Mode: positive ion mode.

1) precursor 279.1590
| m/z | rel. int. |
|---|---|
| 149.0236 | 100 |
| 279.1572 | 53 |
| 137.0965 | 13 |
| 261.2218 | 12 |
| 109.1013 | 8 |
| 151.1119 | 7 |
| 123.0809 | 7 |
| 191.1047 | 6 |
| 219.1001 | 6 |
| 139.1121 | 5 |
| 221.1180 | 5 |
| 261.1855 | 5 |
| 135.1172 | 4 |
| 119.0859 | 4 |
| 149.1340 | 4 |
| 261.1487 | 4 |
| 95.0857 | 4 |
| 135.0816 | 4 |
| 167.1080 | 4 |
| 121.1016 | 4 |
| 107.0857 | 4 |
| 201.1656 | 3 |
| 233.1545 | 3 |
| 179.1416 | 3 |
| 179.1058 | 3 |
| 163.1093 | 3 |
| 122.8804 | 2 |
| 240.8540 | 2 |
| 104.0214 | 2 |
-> C16H23O4+; most likely C16H22O4 as [M+H]+. No structure assigned. Likely class: Benzene and substituted derivatives. Estimated probability 0.96. It comes off at 9.3 min.
Chance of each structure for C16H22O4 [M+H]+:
  Dibutyl phthalate, CCCCOC(=O)c1ccccc1C(=O)OCCCC: 0.30
  Diisobutyl phthalate, CC(C)COC(=O)c1ccccc1C(=O)OCC(C)C: 0.07
  MEHP, CCCCC(CC)COC(=O)c1ccccc1C(=O)O: 0.06
  Octyl hydrogen phthalate, CCCCCCCCOC(=O)c1ccccc1C(=O)O: 0.05
  not listed: 0.52
Peaks:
  109.1013 C8H13+ (C8H10O4 lost)
  119.0859 C9H11+ (C7H12O4 lost)
  123.0809 C8H11O+ (C8H12O3 lost)
  135.1172 C10H15+ (C6H8O4 lost)
  137.0965 C9H13O+ (C7H10O3 lost)
  139.1121 C9H15O+ (C7H8O3 lost)
  149.0236 C8H5O3+ (C8H18O lost)
  151.1119 C10H15O+ (C6H8O3 lost)
  221.1180 C13H17O3+ (C3H6O lost)
  279.1572 C16H23O4+ (precursor)

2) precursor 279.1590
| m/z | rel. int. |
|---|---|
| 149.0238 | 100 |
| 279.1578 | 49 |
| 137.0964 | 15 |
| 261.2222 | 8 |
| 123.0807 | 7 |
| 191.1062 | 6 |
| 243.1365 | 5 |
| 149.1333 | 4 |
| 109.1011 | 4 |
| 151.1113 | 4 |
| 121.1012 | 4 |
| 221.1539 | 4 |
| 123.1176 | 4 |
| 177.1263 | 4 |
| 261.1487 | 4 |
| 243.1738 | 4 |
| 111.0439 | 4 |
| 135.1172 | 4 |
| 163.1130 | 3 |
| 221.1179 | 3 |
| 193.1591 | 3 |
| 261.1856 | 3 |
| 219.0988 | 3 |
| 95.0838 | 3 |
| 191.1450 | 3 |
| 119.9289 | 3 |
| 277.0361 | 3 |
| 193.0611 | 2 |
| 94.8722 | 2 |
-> The ion is C16H23O4+. Estimated probability 1.00. It comes off at 9.5 min.
Peaks:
  109.1011 C8H13+ (C8H10O4 lost)
  121.1012 C9H13+ (C7H10O4 lost)
  123.0807 C8H11O+ (C8H12O3 lost)
  123.1176 C9H15+ (C7H8O4 lost)
  137.0964 C9H13O+ (C7H10O3 lost)
  149.0238 C8H5O3+ (C8H18O lost)
  149.1333 C11H17+ (C5H6O4 lost)
  151.1113 C10H15O+ (C6H8O3 lost)
  191.1062 C12H15O2+ (C4H8O2 lost)
  221.1539 C14H21O2+ (C2H2O2 lost)
  279.1578 C16H23O4+ (precursor)

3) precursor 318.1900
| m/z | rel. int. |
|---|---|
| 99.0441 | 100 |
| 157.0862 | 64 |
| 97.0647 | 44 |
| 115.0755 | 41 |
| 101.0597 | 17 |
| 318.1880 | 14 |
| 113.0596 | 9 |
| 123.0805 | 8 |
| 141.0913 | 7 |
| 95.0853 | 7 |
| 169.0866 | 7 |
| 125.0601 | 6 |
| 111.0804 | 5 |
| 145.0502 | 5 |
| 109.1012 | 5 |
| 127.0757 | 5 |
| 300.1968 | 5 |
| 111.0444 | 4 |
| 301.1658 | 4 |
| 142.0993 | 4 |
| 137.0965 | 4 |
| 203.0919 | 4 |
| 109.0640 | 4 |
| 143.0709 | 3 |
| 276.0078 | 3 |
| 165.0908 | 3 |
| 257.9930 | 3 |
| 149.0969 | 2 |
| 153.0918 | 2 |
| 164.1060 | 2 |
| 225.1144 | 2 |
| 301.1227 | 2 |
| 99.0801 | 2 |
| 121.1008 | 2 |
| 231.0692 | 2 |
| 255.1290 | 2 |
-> C15H28NO6+; most likely C15H24O6 as [M+NH4]+. No structure assigned. Estimated probability 0.93. It comes off at 9.6 min.
Peaks:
  95.0853 C7H11+
  97.0647 C6H9O+
  99.0441 C5H7O2+
  101.0597 C5H9O2+
  109.1012 C8H13+
  111.0444 C6H7O2+
  111.0804 C7H11O+
  113.0596 C6H9O2+
  115.0755 C6H11O2+
  123.0805 C8H11O+ (C7H17NO5 lost)
  125.0601 C7H9O2+ (C8H19NO4 lost)
  127.0757 C7H11O2+ (C8H17NO4 lost)
  141.0913 C8H13O2+ (C7H15NO4 lost)
  145.0502 C6H9O4+ (C9H19NO2 lost)
  157.0862 C8H13O3+ (C7H15NO3 lost)
  169.0866 C9H13O3+ (C6H15NO3 lost)
  301.1658 C15H25O6+ (NH3 lost)
  318.1880 C15H28NO6+ (precursor)

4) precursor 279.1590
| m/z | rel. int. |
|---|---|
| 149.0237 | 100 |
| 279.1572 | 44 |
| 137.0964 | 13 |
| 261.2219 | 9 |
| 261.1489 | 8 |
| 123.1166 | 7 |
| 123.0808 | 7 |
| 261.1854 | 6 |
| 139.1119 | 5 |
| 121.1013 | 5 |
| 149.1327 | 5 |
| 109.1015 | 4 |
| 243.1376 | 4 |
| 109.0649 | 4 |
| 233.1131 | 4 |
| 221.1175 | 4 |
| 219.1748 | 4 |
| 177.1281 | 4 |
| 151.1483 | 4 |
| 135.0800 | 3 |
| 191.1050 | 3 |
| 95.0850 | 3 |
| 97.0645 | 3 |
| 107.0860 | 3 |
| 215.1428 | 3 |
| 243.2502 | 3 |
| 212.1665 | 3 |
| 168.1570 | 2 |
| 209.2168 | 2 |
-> The ion is C16H23O4+. Estimated probability 1.00. It comes off at 9.7 min.
Peaks:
  109.1015 C8H13+ (C8H10O4 lost)
  121.1013 C9H13+ (C7H10O4 lost)
  123.0808 C8H11O+ (C8H12O3 lost)
  123.1166 C9H15+ (C7H8O4 lost)
  137.0964 C9H13O+ (C7H10O3 lost)
  139.1119 C9H15O+ (C7H8O3 lost)
  149.0237 C8H5O3+ (C8H18O lost)
  149.1327 C11H17+ (C5H6O4 lost)
  243.1376 C16H19O2+ (2 H2O lost)
  261.1489 C16H21O3+ (H2O lost)
  279.1572 C16H23O4+ (precursor)

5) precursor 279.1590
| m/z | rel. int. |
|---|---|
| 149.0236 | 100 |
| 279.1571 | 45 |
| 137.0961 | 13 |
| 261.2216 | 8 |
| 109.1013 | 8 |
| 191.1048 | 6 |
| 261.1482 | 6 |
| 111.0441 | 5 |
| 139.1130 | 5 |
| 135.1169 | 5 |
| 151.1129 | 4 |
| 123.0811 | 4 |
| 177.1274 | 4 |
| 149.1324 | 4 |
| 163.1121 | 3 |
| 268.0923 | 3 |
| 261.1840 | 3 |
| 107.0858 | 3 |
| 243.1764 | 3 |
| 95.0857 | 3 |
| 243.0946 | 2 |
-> C16H23O4+; most likely C16H22O4 as [M+H]+. No structure assigned. Estimated probability 0.97. It comes off at 9.9 min.
Chance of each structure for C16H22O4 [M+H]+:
  Dibutyl phthalate, CCCCOC(=O)c1ccccc1C(=O)OCCCC: 0.30
  Diisobutyl phthalate, CC(C)COC(=O)c1ccccc1C(=O)OCC(C)C: 0.07
  MEHP, CCCCC(CC)COC(=O)c1ccccc1C(=O)O: 0.06
  Octyl hydrogen phthalate, CCCCCCCCOC(=O)c1ccccc1C(=O)O: 0.05
  not listed: 0.52
Peaks:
  109.1013 C8H13+ (C8H10O4 lost)
  111.0441 C6H7O2+ (C10H16O2 lost)
  123.0811 C8H11O+ (C8H12O3 lost)
  135.1169 C10H15+ (C6H8O4 lost)
  137.0961 C9H13O+ (C7H10O3 lost)
  149.0236 C8H5O3+ (C8H18O lost)
  151.1129 C10H15O+ (C6H8O3 lost)
  177.1274 C12H17O+ (C4H6O3 lost)
  261.1482 C16H21O3+ (H2O lost)
  279.1571 C16H23O4+ (precursor)

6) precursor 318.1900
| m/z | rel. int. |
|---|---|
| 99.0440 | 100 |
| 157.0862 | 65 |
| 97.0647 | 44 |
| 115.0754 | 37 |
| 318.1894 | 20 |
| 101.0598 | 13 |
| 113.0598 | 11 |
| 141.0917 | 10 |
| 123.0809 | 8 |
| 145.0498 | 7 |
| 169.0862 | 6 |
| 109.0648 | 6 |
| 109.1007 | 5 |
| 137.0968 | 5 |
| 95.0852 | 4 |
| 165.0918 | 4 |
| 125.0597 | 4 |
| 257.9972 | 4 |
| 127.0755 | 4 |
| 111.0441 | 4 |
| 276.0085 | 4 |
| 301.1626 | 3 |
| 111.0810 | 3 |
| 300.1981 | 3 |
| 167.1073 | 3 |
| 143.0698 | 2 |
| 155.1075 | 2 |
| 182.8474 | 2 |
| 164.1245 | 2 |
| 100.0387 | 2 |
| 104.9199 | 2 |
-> C15H28NO6+; most likely C15H24O6 as [M+NH4]+. No structure assigned. Estimated probability 0.93. It comes off at 9.9 min.
Peaks:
  95.0852 C7H11+
  97.0647 C6H9O+
  99.0440 C5H7O2+
  101.0598 C5H9O2+
  109.0648 C7H9O+
  109.1007 C8H13+
  113.0598 C6H9O2+
  115.0754 C6H11O2+
  123.0809 C8H11O+ (C7H17NO5 lost)
  125.0597 C7H9O2+ (C8H19NO4 lost)
  137.0968 C9H13O+ (C6H15NO5 lost)
  141.0917 C8H13O2+ (C7H15NO4 lost)
  145.0498 C6H9O4+ (C9H19NO2 lost)
  157.0862 C8H13O3+ (C7H15NO3 lost)
  165.0918 C10H13O2+ (C5H15NO4 lost)
  169.0862 C9H13O3+ (C6H15NO3 lost)
  318.1894 C15H28NO6+ (precursor)

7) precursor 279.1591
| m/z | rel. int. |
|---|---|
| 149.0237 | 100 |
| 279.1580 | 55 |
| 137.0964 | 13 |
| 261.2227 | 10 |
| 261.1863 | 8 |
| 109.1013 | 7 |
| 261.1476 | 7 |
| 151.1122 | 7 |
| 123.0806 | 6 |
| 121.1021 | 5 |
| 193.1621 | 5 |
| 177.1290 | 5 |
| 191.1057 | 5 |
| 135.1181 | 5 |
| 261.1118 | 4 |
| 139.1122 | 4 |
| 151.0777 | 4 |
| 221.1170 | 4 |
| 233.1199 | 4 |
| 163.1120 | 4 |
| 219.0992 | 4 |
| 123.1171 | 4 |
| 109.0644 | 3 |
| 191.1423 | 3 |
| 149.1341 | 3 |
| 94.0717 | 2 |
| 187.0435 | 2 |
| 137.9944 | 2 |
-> C16H23O4+; most likely C16H22O4 as [M+H]+. No structure assigned. Estimated probability 0.94. It comes off at 10.0 min.
Chance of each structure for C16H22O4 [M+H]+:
  Dibutyl phthalate, CCCCOC(=O)c1ccccc1C(=O)OCCCC: 0.07
  Diisobutyl phthalate, CC(C)COC(=O)c1ccccc1C(=O)OCC(C)C: 0.03
  not listed: 0.90
Peaks:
  109.1013 C8H13+ (C8H10O4 lost)
  121.1021 C9H13+ (C7H10O4 lost)
  123.0806 C8H11O+ (C8H12O3 lost)
  137.0964 C9H13O+ (C7H10O3 lost)
  139.1122 C9H15O+ (C7H8O3 lost)
  149.0237 C8H5O3+ (C8H18O lost)
  151.1122 C10H15O+ (C6H8O3 lost)
  279.1580 C16H23O4+ (precursor)

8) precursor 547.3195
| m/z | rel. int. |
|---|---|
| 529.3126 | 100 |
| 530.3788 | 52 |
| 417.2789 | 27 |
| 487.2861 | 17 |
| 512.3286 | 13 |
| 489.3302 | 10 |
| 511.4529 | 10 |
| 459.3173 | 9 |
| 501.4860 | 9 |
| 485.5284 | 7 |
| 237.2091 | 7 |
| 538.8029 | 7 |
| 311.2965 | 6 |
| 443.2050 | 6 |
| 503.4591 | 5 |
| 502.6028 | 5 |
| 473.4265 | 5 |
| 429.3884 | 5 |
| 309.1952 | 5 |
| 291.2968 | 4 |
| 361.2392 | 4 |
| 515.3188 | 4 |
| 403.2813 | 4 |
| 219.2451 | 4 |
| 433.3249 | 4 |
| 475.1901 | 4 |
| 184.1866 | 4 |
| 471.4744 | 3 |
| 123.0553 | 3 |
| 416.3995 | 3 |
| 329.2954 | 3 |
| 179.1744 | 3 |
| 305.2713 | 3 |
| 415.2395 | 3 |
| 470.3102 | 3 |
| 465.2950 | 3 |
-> No annotation. It comes off at 10.6 min.

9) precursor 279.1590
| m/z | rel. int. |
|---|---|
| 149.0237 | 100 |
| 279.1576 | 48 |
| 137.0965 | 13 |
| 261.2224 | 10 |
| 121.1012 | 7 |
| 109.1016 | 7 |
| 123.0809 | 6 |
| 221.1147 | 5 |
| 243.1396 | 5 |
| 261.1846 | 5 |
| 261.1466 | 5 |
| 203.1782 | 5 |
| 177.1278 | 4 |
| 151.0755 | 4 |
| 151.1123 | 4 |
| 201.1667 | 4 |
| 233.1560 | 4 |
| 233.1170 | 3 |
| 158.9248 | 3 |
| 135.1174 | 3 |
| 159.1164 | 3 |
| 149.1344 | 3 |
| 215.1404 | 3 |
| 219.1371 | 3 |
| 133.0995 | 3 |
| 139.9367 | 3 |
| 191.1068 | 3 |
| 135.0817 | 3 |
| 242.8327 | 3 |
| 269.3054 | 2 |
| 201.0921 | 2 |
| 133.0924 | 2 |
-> C16H23O4+; most likely C16H22O4 as [M+H]+. No structure assigned. Estimated probability 0.93. It comes off at 10.8 min.
Chance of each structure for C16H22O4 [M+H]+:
  Dibutyl phthalate, CCCCOC(=O)c1ccccc1C(=O)OCCCC: 0.11
  Diisobutyl phthalate, CC(C)COC(=O)c1ccccc1C(=O)OCC(C)C: 0.04
  Octyl hydrogen phthalate, CCCCCCCCOC(=O)c1ccccc1C(=O)O: 0.04
  not listed: 0.81
Peaks:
  109.1016 C8H13+ (C8H10O4 lost)
  121.1012 C9H13+ (C7H10O4 lost)
  123.0809 C8H11O+ (C8H12O3 lost)
  137.0965 C9H13O+ (C7H10O3 lost)
  149.0237 C8H5O3+ (C8H18O lost)
  279.1576 C16H23O4+ (precursor)

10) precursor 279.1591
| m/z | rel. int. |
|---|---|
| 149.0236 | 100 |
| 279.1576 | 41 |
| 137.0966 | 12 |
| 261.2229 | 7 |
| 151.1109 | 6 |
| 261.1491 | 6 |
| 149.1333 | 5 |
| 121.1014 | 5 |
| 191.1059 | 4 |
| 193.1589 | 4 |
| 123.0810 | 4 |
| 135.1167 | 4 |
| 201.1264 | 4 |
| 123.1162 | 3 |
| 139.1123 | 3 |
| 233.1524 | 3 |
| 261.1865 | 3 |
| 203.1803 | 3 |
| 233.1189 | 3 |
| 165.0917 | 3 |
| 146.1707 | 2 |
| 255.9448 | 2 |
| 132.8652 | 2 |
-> C16H23O4+; most likely C16H22O4 as [M+H]+. No structure assigned. Estimated probability 0.97. It comes off at 11.1 min.
Chance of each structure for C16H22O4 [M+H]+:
  Dibutyl phthalate, CCCCOC(=O)c1ccccc1C(=O)OCCCC: 0.30
  Diisobutyl phthalate, CC(C)COC(=O)c1ccccc1C(=O)OCC(C)C: 0.07
  MEHP, CCCCC(CC)COC(=O)c1ccccc1C(=O)O: 0.06
  Octyl hydrogen phthalate, CCCCCCCCOC(=O)c1ccccc1C(=O)O: 0.05
  not listed: 0.52
Peaks:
  121.1014 C9H13+ (C7H10O4 lost)
  137.0966 C9H13O+ (C7H10O3 lost)
  149.0236 C8H5O3+ (C8H18O lost)
  149.1333 C11H17+ (C5H6O4 lost)
  151.1109 C10H15O+ (C6H8O3 lost)
  191.1059 C12H15O2+ (C4H8O2 lost)
  193.1589 C13H21O+ (C3H2O3 lost)
  261.1491 C16H21O3+ (H2O lost)
  279.1576 C16H23O4+ (precursor)

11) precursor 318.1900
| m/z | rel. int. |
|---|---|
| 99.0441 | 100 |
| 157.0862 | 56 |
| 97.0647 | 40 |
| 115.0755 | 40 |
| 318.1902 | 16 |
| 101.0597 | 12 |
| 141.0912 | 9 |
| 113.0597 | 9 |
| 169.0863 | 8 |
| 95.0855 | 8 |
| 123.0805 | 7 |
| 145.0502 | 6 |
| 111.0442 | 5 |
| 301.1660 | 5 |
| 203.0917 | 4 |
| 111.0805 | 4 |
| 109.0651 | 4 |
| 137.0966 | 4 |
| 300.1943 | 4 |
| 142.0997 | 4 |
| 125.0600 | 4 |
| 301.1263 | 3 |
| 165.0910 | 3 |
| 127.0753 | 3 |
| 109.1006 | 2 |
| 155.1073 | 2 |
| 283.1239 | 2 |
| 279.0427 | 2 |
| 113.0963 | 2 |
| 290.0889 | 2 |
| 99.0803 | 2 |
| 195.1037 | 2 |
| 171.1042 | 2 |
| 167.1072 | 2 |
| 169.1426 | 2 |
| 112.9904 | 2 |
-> C15H28NO6+; most likely C15H24O6 as [M+NH4]+. No structure assigned. Estimated probability 0.93. It comes off at 11.2 min.
Peaks:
  95.0855 C7H11+
  97.0647 C6H9O+
  99.0441 C5H7O2+
  101.0597 C5H9O2+
  111.0442 C6H7O2+
  113.0597 C6H9O2+
  115.0755 C6H11O2+
  123.0805 C8H11O+ (C7H17NO5 lost)
  141.0912 C8H13O2+ (C7H15NO4 lost)
  145.0502 C6H9O4+ (C9H19NO2 lost)
  157.0862 C8H13O3+ (C7H15NO3 lost)
  169.0863 C9H13O3+ (C6H15NO3 lost)
  301.1660 C15H25O6+ (NH3 lost)
  318.1902 C15H28NO6+ (precursor)

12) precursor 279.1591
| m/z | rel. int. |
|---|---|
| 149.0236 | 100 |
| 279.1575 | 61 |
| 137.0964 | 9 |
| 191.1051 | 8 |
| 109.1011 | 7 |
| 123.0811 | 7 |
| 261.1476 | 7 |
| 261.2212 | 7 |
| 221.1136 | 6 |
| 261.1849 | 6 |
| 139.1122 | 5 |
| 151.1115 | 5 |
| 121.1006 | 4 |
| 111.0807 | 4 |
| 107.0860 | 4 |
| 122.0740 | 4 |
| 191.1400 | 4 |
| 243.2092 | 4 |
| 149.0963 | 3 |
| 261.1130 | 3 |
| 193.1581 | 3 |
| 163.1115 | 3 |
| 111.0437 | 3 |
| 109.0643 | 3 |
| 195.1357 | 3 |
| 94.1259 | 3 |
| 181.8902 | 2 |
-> C16H23O4+; most likely C16H22O4 as [M+H]+. No structure assigned. Estimated probability 0.94. It comes off at 11.2 min.
Chance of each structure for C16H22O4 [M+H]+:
  Dibutyl phthalate, CCCCOC(=O)c1ccccc1C(=O)OCCCC: 0.11
  Octyl hydrogen phthalate, CCCCCCCCOC(=O)c1ccccc1C(=O)O: 0.03
  not listed: 0.86
Peaks:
  107.0860 C8H11+ (C8H12O4 lost)
  109.1011 C8H13+ (C8H10O4 lost)
  111.0807 C7H11O+ (C9H12O3 lost)
  121.1006 C9H13+ (C7H10O4 lost)
  123.0811 C8H11O+ (C8H12O3 lost)
  137.0964 C9H13O+ (C7H10O3 lost)
  139.1122 C9H15O+ (C7H8O3 lost)
  149.0236 C8H5O3+ (C8H18O lost)
  151.1115 C10H15O+ (C6H8O3 lost)
  279.1575 C16H23O4+ (precursor)

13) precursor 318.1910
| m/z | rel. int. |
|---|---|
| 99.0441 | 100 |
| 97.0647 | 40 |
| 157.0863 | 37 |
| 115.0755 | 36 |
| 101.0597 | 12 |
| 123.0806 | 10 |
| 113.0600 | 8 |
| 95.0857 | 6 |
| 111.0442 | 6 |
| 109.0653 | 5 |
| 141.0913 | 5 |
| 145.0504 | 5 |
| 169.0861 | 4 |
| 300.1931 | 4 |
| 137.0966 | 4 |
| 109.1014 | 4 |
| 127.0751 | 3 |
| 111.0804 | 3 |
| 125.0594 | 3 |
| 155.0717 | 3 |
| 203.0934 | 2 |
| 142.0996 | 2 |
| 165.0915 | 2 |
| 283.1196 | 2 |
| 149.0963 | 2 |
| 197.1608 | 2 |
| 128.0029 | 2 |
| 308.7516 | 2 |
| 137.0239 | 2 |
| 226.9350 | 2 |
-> C15H28NO6+; most likely C15H24O6 as [M+NH4]+. No structure assigned. Estimated probability 0.93. It comes off at 11.3 min.
Peaks:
  95.0857 C7H11+
  97.0647 C6H9O+
  99.0441 C5H7O2+
  101.0597 C5H9O2+
  109.0653 C7H9O+
  111.0442 C6H7O2+
  113.0600 C6H9O2+
  115.0755 C6H11O2+
  123.0806 C8H11O+ (C7H17NO5 lost)
  141.0913 C8H13O2+ (C7H15NO4 lost)
  145.0504 C6H9O4+ (C9H19NO2 lost)
  157.0863 C8H13O3+ (C7H15NO3 lost)
  169.0861 C9H13O3+ (C6H15NO3 lost)

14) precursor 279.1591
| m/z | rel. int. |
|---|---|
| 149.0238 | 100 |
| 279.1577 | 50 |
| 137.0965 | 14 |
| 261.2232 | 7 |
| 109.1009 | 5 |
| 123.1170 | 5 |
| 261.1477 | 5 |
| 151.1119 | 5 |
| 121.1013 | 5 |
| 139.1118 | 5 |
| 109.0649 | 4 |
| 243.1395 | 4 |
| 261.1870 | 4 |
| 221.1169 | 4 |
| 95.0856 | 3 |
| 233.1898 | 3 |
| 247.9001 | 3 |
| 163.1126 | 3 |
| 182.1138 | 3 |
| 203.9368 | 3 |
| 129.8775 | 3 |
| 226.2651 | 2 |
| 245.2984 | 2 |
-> C16H23O4+; most likely C16H22O4 as [M+H]+. No structure assigned. Estimated probability 0.97. It comes off at 11.4 min.
Chance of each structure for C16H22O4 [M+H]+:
  Dibutyl phthalate, CCCCOC(=O)c1ccccc1C(=O)OCCCC: 0.30
  Diisobutyl phthalate, CC(C)COC(=O)c1ccccc1C(=O)OCC(C)C: 0.07
  MEHP, CCCCC(CC)COC(=O)c1ccccc1C(=O)O: 0.06
  Octyl hydrogen phthalate, CCCCCCCCOC(=O)c1ccccc1C(=O)O: 0.05
  not listed: 0.52
Peaks:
  109.0649 C7H9O+ (C9H14O3 lost)
  109.1009 C8H13+ (C8H10O4 lost)
  121.1013 C9H13+ (C7H10O4 lost)
  123.1170 C9H15+ (C7H8O4 lost)
  137.0965 C9H13O+ (C7H10O3 lost)
  139.1118 C9H15O+ (C7H8O3 lost)
  149.0238 C8H5O3+ (C8H18O lost)
  151.1119 C10H15O+ (C6H8O3 lost)
  279.1577 C16H23O4+ (precursor)

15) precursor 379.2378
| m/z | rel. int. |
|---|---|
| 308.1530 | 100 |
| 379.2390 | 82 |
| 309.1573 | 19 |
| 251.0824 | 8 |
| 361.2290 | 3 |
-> C24H31N2O2+; most likely C24H30N2O2 as [M+H]+. No structure assigned. Estimated probability 0.91. It comes off at 11.5 min.
Chance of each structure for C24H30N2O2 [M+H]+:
  1,4-bis(pentylamino)anthracene-9,10-dione, CCCCCNc1ccc(NCCCCC)c2c1C(=O)c1ccccc1C2=O: 0.18
  CCCCNc1ccc(N(C)CCC(C)C)c2c1C(=O)c1ccccc1C2=O (in silico): 0.09
  1,4-bis(3-methylbutylamino)anthracene-9,10-dione, CC(C)CCNc1ccc(NCCC(C)C)c2c1C(=O)c1ccccc1C2=O: 0.07
  CCCCCNc1ccc(NCCC(C)C)c2c1C(=O)c1ccccc1C2=O (in silico): 0.03
  not listed: 0.63
Peaks:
  251.0824 C15H11N2O2+ (C9H20 lost)
  308.1530 C19H20N2O2+•
  379.2390 C24H31N2O2+ (precursor)

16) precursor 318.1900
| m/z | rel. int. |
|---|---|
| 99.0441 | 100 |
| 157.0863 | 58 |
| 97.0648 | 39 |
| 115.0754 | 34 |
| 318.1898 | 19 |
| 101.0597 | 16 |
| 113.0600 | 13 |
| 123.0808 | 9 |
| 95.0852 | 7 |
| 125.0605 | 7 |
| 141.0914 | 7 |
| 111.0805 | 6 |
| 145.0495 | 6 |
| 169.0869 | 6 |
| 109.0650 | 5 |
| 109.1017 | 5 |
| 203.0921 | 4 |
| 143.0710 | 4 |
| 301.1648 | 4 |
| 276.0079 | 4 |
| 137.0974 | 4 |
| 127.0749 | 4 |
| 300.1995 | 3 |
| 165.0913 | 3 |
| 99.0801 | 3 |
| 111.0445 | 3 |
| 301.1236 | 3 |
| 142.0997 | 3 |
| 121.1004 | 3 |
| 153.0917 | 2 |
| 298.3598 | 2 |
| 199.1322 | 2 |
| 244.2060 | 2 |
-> C15H28NO6+; most likely C15H24O6 as [M+NH4]+. No structure assigned. Estimated probability 0.93. It comes off at 11.9 min.
Peaks:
  95.0852 C7H11+
  97.0648 C6H9O+
  99.0441 C5H7O2+
  101.0597 C5H9O2+
  109.0650 C7H9O+
  109.1017 C8H13+
  111.0805 C7H11O+
  113.0600 C6H9O2+
  115.0754 C6H11O2+
  123.0808 C8H11O+ (C7H17NO5 lost)
  125.0605 C7H9O2+ (C8H19NO4 lost)
  141.0914 C8H13O2+ (C7H15NO4 lost)
  143.0710 C7H11O3+ (C8H17NO3 lost)
  145.0495 C6H9O4+ (C9H19NO2 lost)
  157.0863 C8H13O3+ (C7H15NO3 lost)
  169.0869 C9H13O3+ (C6H15NO3 lost)
  203.0921 C9H15O5+ (C6H13NO lost)
  301.1648 C15H25O6+ (NH3 lost)
  318.1898 C15H28NO6+ (precursor)

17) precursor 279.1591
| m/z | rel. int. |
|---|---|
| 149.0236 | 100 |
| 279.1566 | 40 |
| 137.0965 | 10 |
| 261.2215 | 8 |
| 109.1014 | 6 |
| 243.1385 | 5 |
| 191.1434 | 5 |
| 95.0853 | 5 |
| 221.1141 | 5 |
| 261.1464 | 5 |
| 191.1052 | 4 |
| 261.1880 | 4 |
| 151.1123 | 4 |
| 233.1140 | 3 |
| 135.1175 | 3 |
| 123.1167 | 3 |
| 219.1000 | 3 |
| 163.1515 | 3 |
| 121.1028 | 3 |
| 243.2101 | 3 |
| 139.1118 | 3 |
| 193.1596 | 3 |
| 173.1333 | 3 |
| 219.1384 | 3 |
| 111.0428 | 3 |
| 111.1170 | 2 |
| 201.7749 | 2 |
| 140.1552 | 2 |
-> C16H23O4+; most likely C16H22O4 as [M+H]+. No structure assigned. Likely class: Benzene and substituted derivatives. Estimated probability 0.97. It comes off at 12.2 min.
Chance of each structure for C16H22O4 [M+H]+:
  Dibutyl phthalate, CCCCOC(=O)c1ccccc1C(=O)OCCCC: 0.30
  Diisobutyl phthalate, CC(C)COC(=O)c1ccccc1C(=O)OCC(C)C: 0.07
  MEHP, CCCCC(CC)COC(=O)c1ccccc1C(=O)O: 0.06
  Octyl hydrogen phthalate, CCCCCCCCOC(=O)c1ccccc1C(=O)O: 0.05
  not listed: 0.52
Peaks:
  95.0853 C7H11+ (C9H12O4 lost)
  109.1014 C8H13+ (C8H10O4 lost)
  137.0965 C9H13O+ (C7H10O3 lost)
  149.0236 C8H5O3+ (C8H18O lost)
  191.1434 C13H19O+ (C3H4O3 lost)
  243.1385 C16H19O2+ (2 H2O lost)
  279.1566 C16H23O4+ (precursor)

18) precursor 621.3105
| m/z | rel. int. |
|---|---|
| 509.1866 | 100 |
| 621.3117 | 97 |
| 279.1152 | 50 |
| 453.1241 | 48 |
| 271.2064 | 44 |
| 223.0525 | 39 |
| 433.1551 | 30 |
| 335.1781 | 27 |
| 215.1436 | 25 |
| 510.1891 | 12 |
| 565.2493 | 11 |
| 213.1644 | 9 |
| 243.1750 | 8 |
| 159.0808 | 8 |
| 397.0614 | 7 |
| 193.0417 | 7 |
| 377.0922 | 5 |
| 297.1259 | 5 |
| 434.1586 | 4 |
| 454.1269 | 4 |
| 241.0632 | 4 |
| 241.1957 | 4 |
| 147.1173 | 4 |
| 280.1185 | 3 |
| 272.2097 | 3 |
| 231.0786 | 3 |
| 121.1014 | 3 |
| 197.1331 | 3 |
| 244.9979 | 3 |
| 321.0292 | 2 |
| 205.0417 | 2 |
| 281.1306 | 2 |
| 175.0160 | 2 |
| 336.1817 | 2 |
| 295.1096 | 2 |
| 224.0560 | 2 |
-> C33H51O7P2+; most likely C33H50O7P2 as [M+H]+. No structure assigned. Likely class: Benzene and substituted derivatives. Estimated probability 0.96. It comes off at 12.3 min.
Chance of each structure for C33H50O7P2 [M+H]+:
  CC(C)(C)c1ccc(OP2OCC3(CO2)COP(=O)(Oc2ccc(C(C)(C)C)cc2C(C)(C)C)OC3)c(C(C)(C)C)c1: 0.30
  CC(C)(C)c1ccc(OP2(=O)OCC3(CO2)COP(=O)(c2ccc(C(C)(C)C)cc2C(C)(C)C)OC3)c(C(C)(C)C)c1 (in silico): 0.04
  not listed: 0.66
Peaks:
  159.0808 C11H11O+
  213.1644 C16H21+
  215.1436 C15H19O+
  223.0525 C11H12O3P+
  241.0632 C11H14O4P+
  243.1750 C17H23O+
  271.2064 C19H27O+
  279.1152 C15H20O3P+
  297.1259 C15H22O4P+
  335.1781 C19H28O3P+
  377.0922 C15H23O7P2+
  397.0614 C17H19O7P2+
  433.1551 C19H31O7P2+ (C14H20 lost)
  453.1241 C21H27O7P2+ (C12H24 lost)
  509.1866 C25H35O7P2+ (C8H16 lost)
  565.2493 C29H43O7P2+ (C4H8 lost)
  621.3117 C33H51O7P2+ (precursor)

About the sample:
Species: Homo sapiens
MS platform: LTQ Orbitrap Velos
Method: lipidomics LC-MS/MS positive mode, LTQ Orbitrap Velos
Time: 72 h
Treatment: Ebola virus infection
Extract: chloroform/methanol lipid phase (MPLEx)
Material: hepatocarcinoma cell line cells
Project: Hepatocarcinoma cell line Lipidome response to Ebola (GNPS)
